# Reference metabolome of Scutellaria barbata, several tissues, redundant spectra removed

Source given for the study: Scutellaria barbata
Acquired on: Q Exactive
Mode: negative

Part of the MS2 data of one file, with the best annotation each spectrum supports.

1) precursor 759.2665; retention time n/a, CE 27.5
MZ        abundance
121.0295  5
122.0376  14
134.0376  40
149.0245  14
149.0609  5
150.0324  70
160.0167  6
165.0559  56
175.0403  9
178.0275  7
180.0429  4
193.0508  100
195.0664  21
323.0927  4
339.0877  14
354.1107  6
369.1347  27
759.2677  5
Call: Ion C41H43O14-, likely [M-H]- of C41H44O14; structure open.
Fragment ions: 121.0295 C7H5O2-; 122.0376 C7H6O2-•; 134.0376 C8H6O2-•; 149.0245 C8H5O3-; 149.0609 C9H9O2-; 150.0324 C8H6O3-•; 165.0559 C9H9O3-; 175.0403 C10H7O3-; 193.0508 C10H9O4-; 195.0664 C10H11O4-; 323.0927 C19H15O5-; 339.0877 C19H15O6-; 369.1347 C21H21O6-; 759.2677 precursor

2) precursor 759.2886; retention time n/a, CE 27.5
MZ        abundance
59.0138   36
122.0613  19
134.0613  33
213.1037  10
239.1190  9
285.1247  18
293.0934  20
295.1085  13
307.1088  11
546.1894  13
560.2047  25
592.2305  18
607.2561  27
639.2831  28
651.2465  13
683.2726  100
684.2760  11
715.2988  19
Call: Ion C39H43N4O12-, likely [M-H]- of C39H44N4O12; structure open. Likely class: Tetrapyrroles and derivatives.
Fragment ions: 59.0138 C2H3O2-; 122.0613 C7H8NO-; 134.0613 C8H8NO-; 213.1037 C13H13N2O-; 239.1190 C15H15N2O-; 285.1247 C16H17N2O3-; 293.0934 C17H13N2O3-; 295.1085 C17H15N2O3-; 307.1088 C18H15N2O3-; 546.1894 C29H28N3O8-; 560.2047 C30H30N3O8-; 592.2305 C31H34N3O9-; 683.2726 C37H39N4O9- (loss of C2H4O3); 715.2988 C38H43N4O10- (loss of CO2)

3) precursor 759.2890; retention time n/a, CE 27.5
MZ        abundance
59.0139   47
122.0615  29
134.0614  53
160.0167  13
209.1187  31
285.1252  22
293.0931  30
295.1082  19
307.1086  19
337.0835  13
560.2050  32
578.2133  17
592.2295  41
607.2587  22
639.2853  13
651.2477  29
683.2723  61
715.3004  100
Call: Ion C39H43N4O12-, likely [M-H]- of C39H44N4O12; structure open. Likely class: Tetrapyrroles and derivatives.
Fragment ions: 59.0139 C2H3O2-; 122.0615 C7H8NO-; 134.0614 C8H8NO-; 209.1187 C12H17O3-; 285.1252 C16H17N2O3-; 293.0931 C17H13N2O3-; 295.1082 C17H15N2O3-; 307.1086 C18H15N2O3-; 337.0835 C18H13N2O5-; 560.2050 C30H30N3O8-; 578.2133 C30H32N3O9-; 592.2295 C31H34N3O9-; 683.2723 C37H39N4O9- (loss of C2H4O3); 715.3004 C38H43N4O10- (loss of CO2)

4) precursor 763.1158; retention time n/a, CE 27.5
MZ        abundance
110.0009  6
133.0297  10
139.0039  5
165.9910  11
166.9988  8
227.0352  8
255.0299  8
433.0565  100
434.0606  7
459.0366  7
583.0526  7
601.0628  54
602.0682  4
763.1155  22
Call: Ion C36H27O19-, likely [M-H]- of C36H28O19; structure open. Likely class: Flavonoids.
Fragment ions: 133.0297 C8H5O2-; 227.0352 C13H7O4-; 433.0565 C23H13O9-; 601.0628 C30H17O14-; 763.1155 precursor

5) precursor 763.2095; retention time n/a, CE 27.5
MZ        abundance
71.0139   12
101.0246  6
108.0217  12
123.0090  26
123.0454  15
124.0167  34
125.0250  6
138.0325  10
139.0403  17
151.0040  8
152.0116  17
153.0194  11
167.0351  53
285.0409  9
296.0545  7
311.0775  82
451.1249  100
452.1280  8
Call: The ion is C35H39O19-. Likely class: Tannins.
Fragment ions: 71.0139 C3H3O2-; 101.0246 C4H5O3-; 108.0217 C6H4O2-•; 123.0454 C7H7O2-; 124.0167 C6H4O3-•; 125.0250 C6H5O3-; 138.0325 C7H6O3-•; 139.0403 C7H7O3-; 152.0116 C7H4O4-•; 153.0194 C7H5O4-; 167.0351 C8H7O4-; 285.0409 C15H9O6-; 311.0775 C14H15O8-; 451.1249 C21H23O11-

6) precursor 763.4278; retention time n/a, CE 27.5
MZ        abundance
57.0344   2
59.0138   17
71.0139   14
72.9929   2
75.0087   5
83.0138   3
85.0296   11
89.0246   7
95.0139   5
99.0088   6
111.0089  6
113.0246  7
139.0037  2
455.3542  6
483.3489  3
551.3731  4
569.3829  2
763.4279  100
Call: Momordin Ic, C41H64O13, [M-H]-, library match (level 2). SMILES CC1(C)CCC2(C(=O)O)CCC3(C)C(=CCC4C5(C)CCC(OC6OC(C(=O)O)C(O)C(OC7OCC(O)C(O)C7O)C6O)C(C)(C)C5CCC43C)C2C1 No standard was run, so an isomer is possible. Class: Lipids and lipid-like molecules > Prenol lipids.
Fragment ions: 57.0344 C3H5O-; 59.0138 C2H3O2-; 71.0139 C3H3O2-; 72.9929 C2HO3-; 75.0087 C2H3O3-; 83.0138 C4H3O2-; 85.0296 C4H5O2-; 89.0246 C3H5O3-; 95.0139 C5H3O2-; 99.0088 C4H3O3-; 111.0089 C5H3O3-; 113.0246 C5H5O3-; 455.3542 C30H47O3-; 483.3489 C31H47O4-; 551.3731 C35H51O5-; 763.4279 precursor

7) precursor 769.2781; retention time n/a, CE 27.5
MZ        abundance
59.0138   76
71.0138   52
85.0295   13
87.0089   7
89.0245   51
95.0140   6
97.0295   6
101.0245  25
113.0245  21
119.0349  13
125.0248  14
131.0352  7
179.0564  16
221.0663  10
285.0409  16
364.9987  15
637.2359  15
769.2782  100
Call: Ion C32H49O21-, likely [M-H]- of C32H50O21; structure open. Likely class: Organooxygen compounds.
Fragment ions: 59.0138 C2H3O2-; 71.0138 C3H3O2-; 85.0295 C4H5O2-; 87.0089 C3H3O3-; 89.0245 C3H5O3-; 95.0140 C5H3O2-; 97.0295 C5H5O2-; 101.0245 C4H5O3-; 113.0245 C5H5O3-; 119.0349 C4H7O4-; 125.0248 C6H5O3-; 131.0352 C5H7O4-; 179.0564 C6H11O6-; 221.0663 C8H13O7-; 285.0409 C15H9O6-; 637.2359 C27H41O17-; 769.2782 precursor

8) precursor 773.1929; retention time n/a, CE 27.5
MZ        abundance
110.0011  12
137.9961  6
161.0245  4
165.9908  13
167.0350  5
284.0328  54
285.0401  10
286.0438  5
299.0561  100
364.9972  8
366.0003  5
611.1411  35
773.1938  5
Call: Ion C36H37O19-, likely [M-H]- of C36H38O19; structure open.
Fragment ions: 161.0245 C9H5O3-; 167.0350 C8H7O4-; 284.0328 C15H8O6-•; 285.0401 C15H9O6-; 299.0561 C16H11O6-; 611.1411 C30H27O14-; 773.1938 precursor

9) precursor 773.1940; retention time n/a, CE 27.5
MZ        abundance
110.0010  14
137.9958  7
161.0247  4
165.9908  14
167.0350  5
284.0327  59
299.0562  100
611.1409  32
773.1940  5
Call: Ion C36H37O19-, likely [M-H]- of C36H38O19; structure open.
Fragment ions: 161.0247 C9H5O3-; 167.0350 C8H7O4-; 284.0327 C15H8O6-•; 299.0562 C16H11O6-; 611.1409 C30H27O14-; 773.1940 precursor

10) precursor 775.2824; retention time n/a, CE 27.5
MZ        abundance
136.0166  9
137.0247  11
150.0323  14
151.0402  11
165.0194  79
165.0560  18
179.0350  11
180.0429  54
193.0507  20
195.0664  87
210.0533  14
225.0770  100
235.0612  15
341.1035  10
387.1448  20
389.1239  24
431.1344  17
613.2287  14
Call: Ion C38H47O17-, likely [M-H]- of C38H48O17; structure open. Likely class: Lignan glycosides.
Fragment ions: 137.0247 C7H5O3-; 150.0323 C8H6O3-•; 151.0402 C8H7O3-; 165.0194 C8H5O4-; 165.0560 C9H9O3-; 179.0350 C9H7O4-; 180.0429 C9H8O4-•; 193.0507 C10H9O4-; 195.0664 C10H11O4-; 210.0533 C10H10O5-•; 225.0770 C11H13O5-; 235.0612 C12H11O5-; 341.1035 C19H17O6-; 387.1448 C21H23O7-; 389.1239 C20H21O8-; 431.1344 C22H23O9-; 613.2287 C32H37O12-

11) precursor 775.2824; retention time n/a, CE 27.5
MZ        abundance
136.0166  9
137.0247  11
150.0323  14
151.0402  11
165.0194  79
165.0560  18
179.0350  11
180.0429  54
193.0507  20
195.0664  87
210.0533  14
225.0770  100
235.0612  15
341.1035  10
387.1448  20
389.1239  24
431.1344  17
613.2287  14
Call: Ion C38H47O17-, likely [M-H]- of C38H48O17; structure open. Likely class: Lignan glycosides.
Fragment ions: 137.0247 C7H5O3-; 150.0323 C8H6O3-•; 151.0402 C8H7O3-; 165.0194 C8H5O4-; 165.0560 C9H9O3-; 179.0350 C9H7O4-; 180.0429 C9H8O4-•; 193.0507 C10H9O4-; 195.0664 C10H11O4-; 210.0533 C10H10O5-•; 225.0770 C11H13O5-; 235.0612 C12H11O5-; 341.1035 C19H17O6-; 387.1448 C21H23O7-; 389.1239 C20H21O8-; 431.1344 C22H23O9-; 613.2287 C32H37O12-

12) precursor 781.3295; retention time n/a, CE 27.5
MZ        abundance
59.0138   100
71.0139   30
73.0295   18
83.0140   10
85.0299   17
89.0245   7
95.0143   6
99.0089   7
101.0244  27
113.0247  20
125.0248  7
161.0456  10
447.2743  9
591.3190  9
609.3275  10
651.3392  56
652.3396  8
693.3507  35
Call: Best ion formula, uncertain: C38H53O17-.
Fragment ions: 59.0138 C2H3O2-; 71.0139 C3H3O2-; 73.0295 C3H5O2-; 83.0140 C4H3O2-; 85.0299 C4H5O2-; 89.0245 C3H5O3-; 95.0143 C5H3O2-; 99.0089 C4H3O3-; 101.0244 C4H5O3-; 113.0247 C5H5O3-; 125.0248 C6H5O3-; 161.0456 C6H9O5-; 447.2743 C26H39O6-; 591.3190 C32H47O10-; 609.3275 C32H49O11-; 651.3392 C34H51O12-; 693.3507 C36H53O13- (loss of C2O4)

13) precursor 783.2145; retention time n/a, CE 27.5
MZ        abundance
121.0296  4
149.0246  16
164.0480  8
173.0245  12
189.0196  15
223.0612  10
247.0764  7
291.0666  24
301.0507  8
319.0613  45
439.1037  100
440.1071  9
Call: Ion C38H39O18-, likely [M-H]- of C38H40O18; structure open. Likely class: Flavonoids.
Fragment ions: 121.0296 C7H5O2-; 149.0246 C8H5O3-; 223.0612 C11H11O5-; 247.0764 C17H11O2-; 291.0666 C18H11O4-; 319.0613 C19H11O5-; 439.1037 C23H19O9-

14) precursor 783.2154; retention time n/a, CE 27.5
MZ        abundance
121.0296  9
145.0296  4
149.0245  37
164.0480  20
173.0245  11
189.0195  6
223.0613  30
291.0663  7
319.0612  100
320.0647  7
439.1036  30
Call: Ion C38H39O18-, likely [M-H]- of C38H40O18; structure open. Likely class: Flavonoids.
Fragment ions: 121.0296 C7H5O2-; 145.0296 C9H5O2-; 149.0245 C8H5O3-; 164.0480 C9H8O3-•; 223.0613 C11H11O5-; 291.0663 C18H11O4-; 319.0612 C19H11O5-; 439.1036 C23H19O9-

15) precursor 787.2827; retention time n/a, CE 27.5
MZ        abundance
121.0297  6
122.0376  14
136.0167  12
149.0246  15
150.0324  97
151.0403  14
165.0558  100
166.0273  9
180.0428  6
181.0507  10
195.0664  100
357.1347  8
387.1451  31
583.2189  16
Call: Ion C39H47O17-, likely [M-H]- of C39H48O17; structure open. Likely class: Lignan glycosides.
Fragment ions: 121.0297 C7H5O2-; 122.0376 C7H6O2-•; 136.0167 C7H4O3-•; 149.0246 C8H5O3-; 150.0324 C8H6O3-•; 151.0403 C8H7O3-; 165.0558 C9H9O3-; 181.0507 C9H9O4-; 195.0664 C10H11O4-; 357.1347 C20H21O6-; 387.1451 C21H23O7-; 583.2189 C31H35O11-

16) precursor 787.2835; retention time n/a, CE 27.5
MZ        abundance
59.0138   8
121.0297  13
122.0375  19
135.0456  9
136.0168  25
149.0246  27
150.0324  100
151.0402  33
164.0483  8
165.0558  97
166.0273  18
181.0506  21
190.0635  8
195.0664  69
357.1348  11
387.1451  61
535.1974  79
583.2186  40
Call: Ion C39H47O17-, likely [M-H]- of C39H48O17; structure open. Likely class: Lignan glycosides.
Fragment ions: 59.0138 C2H3O2-; 121.0297 C7H5O2-; 122.0375 C7H6O2-•; 135.0456 C8H7O2-; 136.0168 C7H4O3-•; 149.0246 C8H5O3-; 150.0324 C8H6O3-•; 151.0402 C8H7O3-; 165.0558 C9H9O3-; 166.0273 C8H6O4-•; 181.0506 C9H9O4-; 195.0664 C10H11O4-; 357.1348 C20H21O6-; 387.1451 C21H23O7-; 535.1974 C30H31O9-; 583.2186 C31H35O11-

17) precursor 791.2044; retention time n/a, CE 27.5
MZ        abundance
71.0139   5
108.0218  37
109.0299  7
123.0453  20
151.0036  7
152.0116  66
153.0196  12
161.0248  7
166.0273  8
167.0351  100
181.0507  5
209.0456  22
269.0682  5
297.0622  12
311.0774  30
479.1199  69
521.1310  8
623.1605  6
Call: The ion is C36H39O20-.
Fragment ions: 71.0139 C3H3O2-; 108.0218 C6H4O2-•; 109.0299 C6H5O2-; 123.0453 C7H7O2-; 152.0116 C7H4O4-•; 153.0196 C7H5O4-; 161.0248 C9H5O3-; 167.0351 C8H7O4-; 181.0507 C9H9O4-; 209.0456 C10H9O5-; 297.0622 C13H13O8-; 311.0774 C14H15O8-; 479.1199 C22H23O12-; 521.1310 C24H25O13-; 623.1605 C28H31O16-

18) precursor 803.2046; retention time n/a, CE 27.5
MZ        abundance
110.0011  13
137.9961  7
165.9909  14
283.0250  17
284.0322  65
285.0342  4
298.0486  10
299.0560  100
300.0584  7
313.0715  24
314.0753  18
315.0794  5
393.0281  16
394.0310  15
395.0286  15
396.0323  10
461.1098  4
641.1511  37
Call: Ion C37H39O20-, likely [M-H]- of C37H40O20; structure open.
Fragment ions: 284.0322 C15H8O6-•; 299.0560 C16H11O6-; 313.0715 C17H13O6-; 461.1098 C22H21O11-; 641.1511 C31H29O15-

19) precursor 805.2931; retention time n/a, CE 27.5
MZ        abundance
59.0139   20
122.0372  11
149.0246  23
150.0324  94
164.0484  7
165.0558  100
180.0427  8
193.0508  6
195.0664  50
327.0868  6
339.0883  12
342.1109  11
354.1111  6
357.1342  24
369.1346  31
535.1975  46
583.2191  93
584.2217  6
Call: Ion C39H49O18-, likely [M+CH3COO]- of C37H46O16; structure open.
Fragment ions: 59.0139 C2H3O2-; 122.0372 C7H6O2-•; 149.0246 C8H5O3-; 150.0324 C8H6O3-•; 165.0558 C9H9O3-; 193.0508 C10H9O4-; 195.0664 C10H11O4-; 327.0868 C18H15O6-; 339.0883 C19H15O6-; 342.1109 C19H18O6-•; 357.1342 C20H21O6-; 369.1346 C21H21O6-; 535.1975 C30H31O9-; 583.2191 C31H35O11-

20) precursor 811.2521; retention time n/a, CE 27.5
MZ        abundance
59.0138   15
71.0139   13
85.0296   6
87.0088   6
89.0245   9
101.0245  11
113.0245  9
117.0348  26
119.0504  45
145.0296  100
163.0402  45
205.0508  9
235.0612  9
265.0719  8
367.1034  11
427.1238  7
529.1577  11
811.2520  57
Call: Level 3: related to the [M-H]- ion of Glucopyranoside, beta-L-fructofuranosyl 6-O-[(2E)-3-(4-hydroxyphenyl)-1-oxo-2-propen-1-yl]-, O=C(C=Cc1ccc(O)cc1)OCC1OC(OC2(CO)OC(CO)C(O)C2O)C(O)C(O)C1O, with +C12H20O10 (+324.1056 Da). Ion C33H47O23-, neutral C33H48O23. Suggests two hexoses added. The formula is firmer than the structure.
Fragment ions: 59.0138 C2H3O2-; 71.0139 C3H3O2-; 85.0296 C4H5O2-; 87.0088 C3H3O3-; 89.0245 C3H5O3-; 101.0245 C4H5O3-; 113.0245 C5H5O3-; 117.0348 C8H5O-; 119.0504 C8H7O-; 145.0296 C9H5O2-; 163.0402 C9H7O3-; 205.0508 C11H9O4-; 235.0612 C12H11O5-; 265.0719 C13H13O6-; 529.1577 C23H29O14-; 811.2520 precursor

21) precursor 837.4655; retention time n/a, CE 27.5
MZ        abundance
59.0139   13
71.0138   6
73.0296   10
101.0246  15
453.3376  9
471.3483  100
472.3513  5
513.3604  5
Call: Ion C44H69O15-, likely [M-H]- of C44H70O15; structure open. Likely class: Prenol lipids.
Fragment ions: 59.0139 C2H3O2-; 71.0138 C3H3O2-; 73.0296 C3H5O2-; 101.0246 C4H5O3-; 453.3376 C30H45O3-; 471.3483 C30H47O4-; 513.3604 C32H49O5-

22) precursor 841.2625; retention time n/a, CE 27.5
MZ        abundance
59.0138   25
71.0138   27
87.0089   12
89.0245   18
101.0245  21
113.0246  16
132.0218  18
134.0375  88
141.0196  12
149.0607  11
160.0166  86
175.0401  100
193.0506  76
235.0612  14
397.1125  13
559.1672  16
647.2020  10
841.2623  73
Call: Ion C34H49O24-, likely [M-H]- of C34H50O24; structure open.
Fragment ions: 59.0138 C2H3O2-; 71.0138 C3H3O2-; 87.0089 C3H3O3-; 89.0245 C3H5O3-; 101.0245 C4H5O3-; 113.0246 C5H5O3-; 134.0375 C8H6O2-•; 141.0196 C6H5O4-; 149.0607 C9H9O2-; 175.0401 C10H7O3-; 193.0506 C10H9O4-; 235.0612 C12H11O5-; 559.1672 C24H31O15-; 841.2623 precursor

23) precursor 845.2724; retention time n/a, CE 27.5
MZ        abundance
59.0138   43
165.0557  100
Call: The ion is C37H49O22-.
Fragment ions: 59.0138 C2H3O2-; 165.0557 C9H9O3-

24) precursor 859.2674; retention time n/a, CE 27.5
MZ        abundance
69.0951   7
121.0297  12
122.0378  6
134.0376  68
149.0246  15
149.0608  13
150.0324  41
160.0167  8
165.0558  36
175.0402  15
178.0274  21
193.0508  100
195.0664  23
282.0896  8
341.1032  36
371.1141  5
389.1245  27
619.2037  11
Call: Ion C41H47O20-, likely [M-H]- of C41H48O20; structure open.
Fragment ions: 121.0297 C7H5O2-; 134.0376 C8H6O2-•; 149.0246 C8H5O3-; 149.0608 C9H9O2-; 150.0324 C8H6O3-•; 165.0558 C9H9O3-; 175.0402 C10H7O3-; 178.0274 C9H6O4-•; 193.0508 C10H9O4-; 195.0664 C10H11O4-; 341.1032 C19H17O6-; 371.1141 C20H19O7-; 389.1245 C20H21O8-; 619.2037 C30H35O14-

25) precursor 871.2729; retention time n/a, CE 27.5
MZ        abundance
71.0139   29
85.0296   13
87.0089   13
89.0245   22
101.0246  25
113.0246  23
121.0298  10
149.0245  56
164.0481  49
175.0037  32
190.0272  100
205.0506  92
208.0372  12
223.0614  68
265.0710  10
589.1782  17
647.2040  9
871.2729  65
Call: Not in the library, but it fragments like Sibiricose A1 (COc1cc(C=CC(=O)OCC2OC(OC3(CO)OC(CO)C(O)C3O)C(O)C(O)C2O)cc(OC)c1O) offset by +324.1056 = +C12H20O10. That gives C35H52O25 ([M-H]-). Treat the relationship as a lead only.
Fragment ions: 71.0139 C3H3O2-; 85.0296 C4H5O2-; 87.0089 C3H3O3-; 89.0245 C3H5O3-; 101.0246 C4H5O3-; 113.0246 C5H5O3-; 121.0298 C7H5O2-; 149.0245 C8H5O3-; 164.0481 C9H8O3-•; 190.0272 C10H6O4-•; 205.0506 C11H9O4-; 208.0372 C10H8O5-•; 223.0614 C11H11O5-; 589.1782 C25H33O16-; 871.2729 precursor

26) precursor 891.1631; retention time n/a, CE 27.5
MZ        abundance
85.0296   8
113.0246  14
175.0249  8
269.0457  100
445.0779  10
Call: The ion is C42H35O22-. Likely class: Flavonoids.
Possible structures for C21H18O11 [2M-H]- (probability): apigenin-7-O-glucuronide, O=C(O)C1OC(Oc2cc(O)c3c(=O)cc(-c4ccc(O)cc4)oc3c2)C(O)C(O)C1O, p=0.30; not listed, p=0.70
Fragment ions: 85.0296 C4H5O2-; 113.0246 C5H5O3-; 175.0249 C6H7O6-; 269.0457 C15H9O5-; 445.0779 C21H17O11-

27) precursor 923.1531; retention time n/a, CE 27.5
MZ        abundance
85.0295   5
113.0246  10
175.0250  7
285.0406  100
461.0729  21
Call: The ion is C42H35O24-.
Fragment ions: 85.0295 C4H5O2-; 113.0246 C5H5O3-; 175.0250 C6H7O6-; 285.0406 C15H9O6-; 461.0729 C21H17O12-

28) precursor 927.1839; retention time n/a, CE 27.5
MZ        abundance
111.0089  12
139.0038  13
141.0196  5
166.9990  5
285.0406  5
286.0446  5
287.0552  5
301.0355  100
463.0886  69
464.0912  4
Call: The ion is C42H39O24-.
Fragment ions: 111.0089 C5H3O3-; 141.0196 C6H5O4-; 285.0406 C15H9O6-; 301.0355 C15H9O7-; 463.0886 C21H19O12-

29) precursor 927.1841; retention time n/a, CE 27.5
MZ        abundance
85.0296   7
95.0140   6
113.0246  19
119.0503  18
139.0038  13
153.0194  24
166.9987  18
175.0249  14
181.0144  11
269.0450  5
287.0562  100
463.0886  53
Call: The ion is C42H39O24-.
Fragment ions: 85.0296 C4H5O2-; 95.0140 C5H3O2-; 113.0246 C5H5O3-; 119.0503 C8H7O-; 153.0194 C7H5O4-; 175.0249 C6H7O6-; 181.0144 C8H5O5-; 269.0450 C15H9O5-; 287.0562 C15H11O6-; 463.0886 C21H19O12-
